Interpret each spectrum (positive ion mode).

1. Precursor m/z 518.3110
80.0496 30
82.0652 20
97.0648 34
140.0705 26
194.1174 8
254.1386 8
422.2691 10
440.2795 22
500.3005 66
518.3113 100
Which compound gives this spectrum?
Ion formula C29H44NO7+; adduct and structure open. (p = 0.98). RT 9.5 min.
Annotated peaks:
518.3113: precursor
500.3005: C29H42NO6+ (loss of H2O)
440.2795: C27H38NO4+ (loss of C2H6O3)
422.2691: C27H36NO3+ (loss of C2H8O4)
254.1386: C13H20NO4+
194.1174: C11H16NO2+
140.0705: C7H10NO2+
97.0648: C6H9O+
82.0652: C5H8N+
80.0496: C5H6N+

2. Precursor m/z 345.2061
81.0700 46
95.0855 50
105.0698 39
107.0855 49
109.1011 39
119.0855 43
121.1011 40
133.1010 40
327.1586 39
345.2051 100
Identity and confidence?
Ion formula C21H29O4+; adduct and structure open. (p = 1.00). RT 9.5 min.
Annotated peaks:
345.2051: precursor
133.1010: C10H13+
119.0855: C9H11+
109.1011: C8H13+
107.0855: C8H11+
105.0698: C8H9+
95.0855: C7H11+
81.0700: C6H9+

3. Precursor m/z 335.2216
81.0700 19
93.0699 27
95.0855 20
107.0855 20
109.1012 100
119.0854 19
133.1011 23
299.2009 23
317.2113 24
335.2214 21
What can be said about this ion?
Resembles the [M+H-2H2O]+ spectrum of a known compound (CC1CCC2(CO)C(C(=O)O)=CCCC2C1(C)CCC(CO)CCO, m/z 319.2268); the precursor differs by +O. That gives C20H31O4+. Treat the relationship as a lead only. RT 9.5 min.
Annotated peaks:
335.2214: precursor
317.2113: C20H29O3+ (loss of H2O)
299.2009: C20H27O2+ (loss of 2 H2O)
133.1011: C10H13+
119.0854: C9H11+
109.1012: C8H13+
107.0855: C8H11+
95.0855: C7H11+
93.0699: C7H9+
81.0700: C6H9+

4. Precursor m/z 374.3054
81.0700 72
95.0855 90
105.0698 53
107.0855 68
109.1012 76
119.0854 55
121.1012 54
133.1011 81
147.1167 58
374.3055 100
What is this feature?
Ion formula probably C24H40NO2+. (p = 0.76). RT 9.5 min.
Annotated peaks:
374.3055: precursor
147.1167: C11H15+
133.1011: C10H13+
119.0854: C9H11+
109.1012: C8H13+
107.0855: C8H11+
105.0698: C8H9+
95.0855: C7H11+
81.0700: C6H9+

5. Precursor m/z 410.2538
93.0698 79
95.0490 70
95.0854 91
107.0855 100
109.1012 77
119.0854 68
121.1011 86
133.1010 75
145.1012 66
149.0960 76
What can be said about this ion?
Likely formula C22H32O6 ([M+NH4]+, ion C22H36NO6+). (p = 0.99). RT 9.6 min.
Possible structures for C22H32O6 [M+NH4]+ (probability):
Akaeolide, CCCC1C(=O)C2CCC3(C)CC(C)C(O3)C(O)C=C(C)C(=O)CC1OC2=O, p=0.14
something else, p=0.86
Annotated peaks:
149.0960: C10H13O+
145.1012: C11H13+
133.1010: C10H13+
119.0854: C9H11+
109.1012: C8H13+
107.0855: C8H11+
95.0854: C7H11+
95.0490: C6H7O+
93.0698: C7H9+

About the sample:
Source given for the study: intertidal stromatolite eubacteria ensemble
Mass spectrometer: Q Exactive
Site: S10
Material: pool water (dissolved organic matter)
Method: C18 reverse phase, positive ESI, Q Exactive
Setting: stromatolite barrage pool
Data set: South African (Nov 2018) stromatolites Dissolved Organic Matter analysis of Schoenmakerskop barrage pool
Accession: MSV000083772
